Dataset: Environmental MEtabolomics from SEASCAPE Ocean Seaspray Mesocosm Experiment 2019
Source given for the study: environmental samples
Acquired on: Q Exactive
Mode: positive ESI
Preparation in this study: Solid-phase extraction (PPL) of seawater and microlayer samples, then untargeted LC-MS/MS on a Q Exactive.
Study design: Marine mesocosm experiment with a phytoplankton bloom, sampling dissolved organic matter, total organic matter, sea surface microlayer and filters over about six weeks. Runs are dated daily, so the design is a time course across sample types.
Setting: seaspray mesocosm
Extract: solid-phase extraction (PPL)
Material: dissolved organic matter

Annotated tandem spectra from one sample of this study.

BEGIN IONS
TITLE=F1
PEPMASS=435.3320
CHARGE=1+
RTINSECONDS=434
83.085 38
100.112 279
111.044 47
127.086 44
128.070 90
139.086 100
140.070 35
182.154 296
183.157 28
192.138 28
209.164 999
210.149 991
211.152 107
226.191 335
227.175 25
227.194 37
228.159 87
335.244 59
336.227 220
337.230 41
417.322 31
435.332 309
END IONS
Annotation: Tentative composition C24H43N4O3+.
Peak formulas, by exact mass: 435.332 = C24H43N4O3+ precursor; 336.227 = C18H30N3O3+ loss of C6H13N; 335.244 = C18H31N4O2+; 228.159 = C12H22NO3+; 226.191 = C12H24N3O+; 210.149 = C12H20NO2+; 209.164 = C12H21N2O+; 182.154 = C11H20NO+; 139.086 = C7H11N2O+; 128.070 = C6H10NO2+; 127.086 = C6H11N2O+; 111.044 = C6H7O2+; 100.112 = C6H14N+

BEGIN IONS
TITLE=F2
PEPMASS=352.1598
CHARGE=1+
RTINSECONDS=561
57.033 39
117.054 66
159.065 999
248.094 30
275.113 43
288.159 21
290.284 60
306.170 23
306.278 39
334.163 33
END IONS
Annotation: C14H26NO9+; most likely C14H22O9 as [M+NH4]+. No structure assigned.
Peak formulas, by exact mass: 275.113 = C12H19O7+ loss of C2H7NO2; 159.065 = C7H11O4+; 117.054 = C5H9O3+
Chance of each structure for C14H22O9 [M+NH4]+: [2-acetyloxy-3-(2,3-diacetyloxypropoxy)propyl] acetate, CC(=O)OCC(COCC(COC(C)=O)OC(C)=O)OC(C)=O 0.45; CC(=O)OCC(COC(C)=O)OC(COC(C)=O)COC(C)=O 0.13; CC(=O)OCC(COC(C)=O)OCC(COC(C)=O)OC(C)=O 0.09; not listed 0.33

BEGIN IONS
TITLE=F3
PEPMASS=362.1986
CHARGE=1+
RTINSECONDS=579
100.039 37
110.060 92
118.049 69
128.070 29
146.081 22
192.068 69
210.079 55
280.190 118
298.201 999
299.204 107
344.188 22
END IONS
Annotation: Ion C17H32NO5S+; neutral C17H31NO5S, RDBE 3; structure open.
Peak formulas, by exact mass: 298.201 = C16H28NO4+ loss of CH4OS; 280.190 = C16H26NO3+ loss of CH6O2S; 210.079 = C7H16NO4S+; 192.068 = C7H14NO3S+; 118.049 = C4H8NO3+; 110.060 = C6H8NO+

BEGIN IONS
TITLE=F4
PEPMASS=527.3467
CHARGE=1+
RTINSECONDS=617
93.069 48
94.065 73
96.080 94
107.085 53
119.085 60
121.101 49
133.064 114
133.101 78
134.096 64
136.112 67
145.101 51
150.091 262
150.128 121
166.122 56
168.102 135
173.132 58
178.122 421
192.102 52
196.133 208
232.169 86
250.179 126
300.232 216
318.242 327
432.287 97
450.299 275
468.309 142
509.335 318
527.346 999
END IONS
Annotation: Composition C31H47N2O5+; not identified further.
Peak formulas, by exact mass: 527.346 = C31H47N2O5+ precursor; 509.335 = C31H45N2O4+ loss of H2O; 468.309 = C29H42NO4+ loss of C2H5NO; 450.299 = C29H40NO3+ loss of C2H7NO2; 432.287 = C26H40O5+•; 318.242 = C20H32NO2+; 300.232 = C20H30NO+; 250.179 = C15H24NO2+; 232.169 = C15H22NO+; 196.133 = C11H18NO2+; 192.102 = C11H14NO2+; 178.122 = C11H16NO+; 173.132 = C13H17+; 168.102 = C9H14NO2+; 166.122 = C10H16NO+; 150.128 = C10H16N+; 150.091 = C9H12NO+; 145.101 = C11H13+; 136.112 = C9H14N+; 134.096 = C9H12N+; 133.101 = C10H13+; 133.064 = C9H9O+; 121.101 = C9H13+; 119.085 = C9H11+; 107.085 = C8H11+; 96.080 = C6H10N+; 94.065 = C6H8N+; 93.069 = C7H9+

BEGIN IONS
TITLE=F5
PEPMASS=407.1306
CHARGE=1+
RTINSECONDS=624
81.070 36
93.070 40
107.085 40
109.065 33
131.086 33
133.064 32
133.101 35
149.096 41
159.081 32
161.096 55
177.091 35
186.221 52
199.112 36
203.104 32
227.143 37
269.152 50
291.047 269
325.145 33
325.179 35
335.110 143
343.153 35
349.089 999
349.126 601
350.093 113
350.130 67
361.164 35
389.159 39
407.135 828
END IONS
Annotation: Unknown.

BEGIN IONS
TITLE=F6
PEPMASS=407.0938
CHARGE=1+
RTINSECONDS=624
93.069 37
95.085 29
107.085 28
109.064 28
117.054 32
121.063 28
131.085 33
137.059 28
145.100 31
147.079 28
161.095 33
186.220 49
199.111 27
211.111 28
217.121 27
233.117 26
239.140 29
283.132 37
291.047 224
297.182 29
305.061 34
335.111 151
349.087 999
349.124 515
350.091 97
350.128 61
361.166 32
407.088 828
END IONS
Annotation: No annotation.

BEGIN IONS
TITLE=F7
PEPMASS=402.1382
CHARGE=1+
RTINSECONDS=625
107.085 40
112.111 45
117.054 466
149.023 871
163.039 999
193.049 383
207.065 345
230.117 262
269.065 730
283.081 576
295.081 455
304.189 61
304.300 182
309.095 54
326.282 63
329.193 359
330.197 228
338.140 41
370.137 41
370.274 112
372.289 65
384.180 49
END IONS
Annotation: Composition C17H24NO10+; not identified further.
Peak formulas, by exact mass: 309.095 = C15H17O7+ loss of C2H7NO3; 295.081 = C14H15O7+; 283.081 = C13H15O7+; 269.065 = C12H13O7+; 230.117 = C14H16NO2+; 207.065 = C11H11O4+; 193.049 = C10H9O4+; 163.039 = C9H7O3+; 149.023 = C8H5O3+; 117.054 = C5H9O3+; 107.085 = C8H11+

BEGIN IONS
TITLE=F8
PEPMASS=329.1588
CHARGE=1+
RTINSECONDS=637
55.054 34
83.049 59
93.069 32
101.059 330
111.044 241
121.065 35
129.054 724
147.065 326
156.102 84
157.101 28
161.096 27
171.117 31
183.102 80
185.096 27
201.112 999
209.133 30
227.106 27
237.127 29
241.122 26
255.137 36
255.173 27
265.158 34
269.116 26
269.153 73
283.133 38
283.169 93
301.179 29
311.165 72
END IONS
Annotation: Composition C16H25O7+; not identified further.
Peak formulas, by exact mass: 201.112 = C10H17O4+; 183.102 = C10H15O3+; 147.065 = C6H11O4+; 129.054 = C6H9O3+; 111.044 = C6H7O2+; 101.059 = C5H9O2+; 83.049 = C5H7O+
Chance of each structure for C16H26O8 [M+H-H2O]+: 6-[4-(5-carboxypentanoyloxy)butoxy]-6-oxohexanoic acid, O=C(O)CCCCC(=O)OCCCCOC(=O)CCCCC(=O)O 0.31; 6-[3-(5-carboxypentanoyloxy)butoxy]-6-oxohexanoic acid, CC(CCOC(=O)CCCCC(=O)O)OC(=O)CCCCC(=O)O 0.12; CC(COC(=O)CCCCC(=O)O)COC(=O)CCCCC(=O)O 0.12; not listed 0.45

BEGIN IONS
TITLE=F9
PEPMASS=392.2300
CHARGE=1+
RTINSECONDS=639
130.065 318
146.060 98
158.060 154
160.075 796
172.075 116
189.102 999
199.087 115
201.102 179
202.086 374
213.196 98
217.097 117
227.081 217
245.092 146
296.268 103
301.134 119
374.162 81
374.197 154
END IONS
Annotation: Unassigned.

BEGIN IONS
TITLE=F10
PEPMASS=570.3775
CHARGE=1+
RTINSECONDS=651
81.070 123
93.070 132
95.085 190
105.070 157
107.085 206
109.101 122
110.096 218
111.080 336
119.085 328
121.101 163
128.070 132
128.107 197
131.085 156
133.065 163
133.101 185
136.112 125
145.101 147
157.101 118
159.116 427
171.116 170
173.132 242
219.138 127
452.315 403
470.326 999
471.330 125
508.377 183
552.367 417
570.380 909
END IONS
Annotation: Composition C34H52NO6+; not identified further.
Peak formulas, by exact mass: 570.380 = C34H52NO6+ precursor; 552.367 = C34H50NO5+ loss of H2O; 508.377 = C33H50NO3+ loss of CH2O3; 470.326 = C29H44NO4+; 452.315 = C29H42NO3+; 219.138 = C14H19O2+; 173.132 = C13H17+; 171.116 = C13H15+; 159.116 = C12H15+; 157.101 = C12H13+; 145.101 = C11H13+; 136.112 = C9H14N+; 133.101 = C10H13+; 133.065 = C9H9O+; 131.085 = C10H11+; 128.107 = C7H14NO+; 128.070 = C6H10NO2+; 121.101 = C9H13+; 119.085 = C9H11+; 111.080 = C7H11O+; 110.096 = C7H12N+; 109.101 = C8H13+; 107.085 = C8H11+; 105.070 = C8H9+; 95.085 = C7H11+; 93.070 = C7H9+; 81.070 = C6H9+

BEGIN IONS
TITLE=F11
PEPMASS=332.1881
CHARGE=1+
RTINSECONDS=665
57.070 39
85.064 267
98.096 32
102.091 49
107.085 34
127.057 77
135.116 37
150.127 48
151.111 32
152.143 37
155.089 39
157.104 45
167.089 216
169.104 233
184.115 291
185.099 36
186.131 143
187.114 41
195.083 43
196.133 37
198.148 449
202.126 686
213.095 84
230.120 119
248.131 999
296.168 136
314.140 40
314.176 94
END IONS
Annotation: C16H30NO4S+; most likely C16H29NO4S as [M+H]+. No structure assigned.
Peak formulas, by exact mass: 296.168 = C16H26NO2S+ loss of 2 H2O; 248.131 = C11H22NO3S+ loss of C5H8O; 230.120 = C11H20NO2S+; 213.095 = C11H17O2S+; 202.126 = C10H20NOS+; 198.148 = C11H20NO2+; 187.114 = C10H19OS+; 186.131 = C10H20NS+; 184.115 = C10H18NS+; 169.104 = C10H17S+; 167.089 = C10H15S+; 157.104 = C9H17S+; 150.127 = C10H16N+; 127.057 = C7H11S+; 102.091 = C5H12NO+; 85.064 = C5H9O+

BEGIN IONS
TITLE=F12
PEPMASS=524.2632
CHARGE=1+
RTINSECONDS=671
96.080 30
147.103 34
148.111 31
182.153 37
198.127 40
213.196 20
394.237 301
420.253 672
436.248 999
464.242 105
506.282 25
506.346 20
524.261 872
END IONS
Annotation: Tentative composition C30H38NO7+.
Peak formulas, by exact mass: 524.261 = C30H38NO7+ precursor; 464.242 = C28H34NO5+ loss of C2H4O2; 436.248 = C27H34NO4+ loss of C3H4O3; 420.253 = C27H34NO3+; 394.237 = C25H32NO3+

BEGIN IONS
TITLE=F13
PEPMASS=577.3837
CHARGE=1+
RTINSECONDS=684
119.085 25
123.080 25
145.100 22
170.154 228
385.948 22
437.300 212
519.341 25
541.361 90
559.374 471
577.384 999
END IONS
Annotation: Tentative composition C32H53N2O7+.
Peak formulas, by exact mass: 577.384 = C32H53N2O7+ precursor; 559.374 = C32H51N2O6+ loss of H2O; 541.361 = C32H49N2O5+ loss of 2 H2O; 519.341 = C29H47N2O6+ loss of C3H6O; 437.300 = C24H41N2O5+; 170.154 = C10H20NO+; 145.100 = C11H13+; 123.080 = C8H11O+; 119.085 = C9H11+

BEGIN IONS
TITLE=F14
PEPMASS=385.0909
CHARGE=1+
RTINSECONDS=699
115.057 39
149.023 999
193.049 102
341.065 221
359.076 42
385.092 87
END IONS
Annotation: Composition C20H17O8+; not identified further.
Peak formulas, by exact mass: 385.092 = C20H17O8+ precursor; 359.076 = C18H15O8+ loss of C2H2; 341.065 = C18H13O7+ loss of C2H4O; 193.049 = C10H9O4+; 149.023 = C8H5O3+

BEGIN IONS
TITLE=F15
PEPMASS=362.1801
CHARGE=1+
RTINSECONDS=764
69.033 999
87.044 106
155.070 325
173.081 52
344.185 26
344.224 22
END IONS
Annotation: C16H28NO8+; most likely C16H24O8 as [M+NH4]+. No structure assigned.
Peak formulas, by exact mass: 173.081 = C8H13O4+; 155.070 = C8H11O3+; 87.044 = C4H7O2+; 69.033 = C4H5O+
Chance of each structure for C16H24O8 [M+NH4]+: CC1CC(=O)OC(C)CC(=O)OC(C)CC(=O)OC(C)CC(=O)O1 0.48; CC=CC(=O)OC(C)CC(=O)OC(C)CC(=O)OC(C)CC(=O)O (in silico) 0.03; not listed 0.49

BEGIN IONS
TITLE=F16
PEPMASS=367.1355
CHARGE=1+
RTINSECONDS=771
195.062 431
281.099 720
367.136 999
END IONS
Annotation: Composition C16H24NaO8+; not identified further.
Peak formulas, by exact mass: 367.136 = C16H24NaO8+ precursor; 281.099 = C12H18NaO6+ loss of C4H6O2; 195.062 = C8H12NaO4+

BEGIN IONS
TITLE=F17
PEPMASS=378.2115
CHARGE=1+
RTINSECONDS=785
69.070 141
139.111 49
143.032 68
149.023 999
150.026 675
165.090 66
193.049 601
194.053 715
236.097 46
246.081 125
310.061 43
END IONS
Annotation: Unassigned.

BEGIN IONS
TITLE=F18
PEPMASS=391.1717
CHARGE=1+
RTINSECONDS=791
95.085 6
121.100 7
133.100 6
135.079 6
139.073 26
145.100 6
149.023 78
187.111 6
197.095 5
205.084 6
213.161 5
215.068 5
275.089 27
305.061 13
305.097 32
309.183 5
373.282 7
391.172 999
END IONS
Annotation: C19H28NaO7+; most likely C19H28O7 as [M+Na]+. No structure assigned. Class: Benzene and substituted derivatives.
Peak formulas, by exact mass: 391.172 = C19H28NaO7+ precursor; 275.089 = C13H16NaO5+; 215.068 = C11H12NaO3+; 187.111 = C13H15O+; 149.023 = C8H5O3+; 145.100 = C11H13+; 139.073 = C6H12NaO2+; 135.079 = C9H11O+; 121.100 = C9H13+; 95.085 = C7H11+

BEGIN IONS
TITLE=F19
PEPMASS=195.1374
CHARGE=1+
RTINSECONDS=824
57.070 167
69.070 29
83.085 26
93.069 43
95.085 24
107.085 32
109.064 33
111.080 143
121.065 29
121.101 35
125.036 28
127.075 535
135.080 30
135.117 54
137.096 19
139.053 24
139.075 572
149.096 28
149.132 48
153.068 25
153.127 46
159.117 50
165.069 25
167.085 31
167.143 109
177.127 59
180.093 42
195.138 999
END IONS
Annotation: Composition C12H19O2+; not identified further.
Peak formulas, by exact mass: 195.138 = C12H19O2+ precursor; 177.127 = C12H17O+ loss of H2O; 167.143 = C11H19O+ loss of CO; 159.117 = C12H15+ loss of 2 H2O; 153.127 = C10H17O+ loss of C2H2O; 149.132 = C11H17+ loss of CH2O2; 149.096 = C10H13O+ loss of C2H6O; 139.075 = C8H11O2+ loss of C4H8; 135.117 = C10H15+ loss of C2H4O2; 135.080 = C9H11O+ loss of C3H8O; 127.075 = C7H11O2+ loss of C5H8; 121.101 = C9H13+ loss of C3H6O2; 121.065 = C8H9O+ loss of C4H10O; 111.080 = C7H11O+ loss of C5H8O; 109.064 = C7H9O+ loss of C5H10O; 107.085 = C8H11+ loss of C4H8O2; 95.085 = C7H11+; 93.069 = C7H9+; 83.085 = C6H11+; 69.070 = C5H9+; 57.070 = C4H9+

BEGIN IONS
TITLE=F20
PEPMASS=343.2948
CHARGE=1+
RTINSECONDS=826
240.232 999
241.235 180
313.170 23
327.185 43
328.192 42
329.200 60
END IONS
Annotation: Composition C19H39N2O3+; not identified further. Class: Carboxylic acids and derivatives.
Peak formulas, by exact mass: 240.232 = C15H30NO+

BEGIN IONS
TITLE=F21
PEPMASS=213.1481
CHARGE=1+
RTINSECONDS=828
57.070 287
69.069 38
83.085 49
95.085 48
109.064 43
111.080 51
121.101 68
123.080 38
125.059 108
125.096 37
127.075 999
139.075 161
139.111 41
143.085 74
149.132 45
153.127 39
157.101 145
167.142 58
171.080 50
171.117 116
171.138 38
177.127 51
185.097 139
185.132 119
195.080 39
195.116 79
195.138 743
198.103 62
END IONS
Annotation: Composition C12H21O3+; not identified further.
Peak formulas, by exact mass: 195.138 = C12H19O2+ loss of H2O; 177.127 = C12H17O+ loss of 2 H2O; 167.142 = C11H19O+ loss of CH2O2; 149.132 = C11H17+ loss of CH2O2 + H2O; 143.085 = C11H11+ loss of CH10O3; 139.111 = C9H15O+ loss of C3H6O2; 139.075 = C8H11O2+ loss of C4H10O; 127.075 = C7H11O2+ loss of C5H10O; 125.059 = C7H9O2+ loss of C5H12O; 121.101 = C9H13+ loss of C3H8O3; 111.080 = C7H11O+; 109.064 = C7H9O+; 95.085 = C7H11+; 83.085 = C6H11+; 57.070 = C4H9+

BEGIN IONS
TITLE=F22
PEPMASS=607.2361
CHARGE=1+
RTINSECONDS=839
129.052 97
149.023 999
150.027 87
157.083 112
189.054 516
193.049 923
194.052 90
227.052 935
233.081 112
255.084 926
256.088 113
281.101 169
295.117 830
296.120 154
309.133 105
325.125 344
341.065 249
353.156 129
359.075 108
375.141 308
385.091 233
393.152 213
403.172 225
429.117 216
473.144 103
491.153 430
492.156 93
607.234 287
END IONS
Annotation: Unassigned.
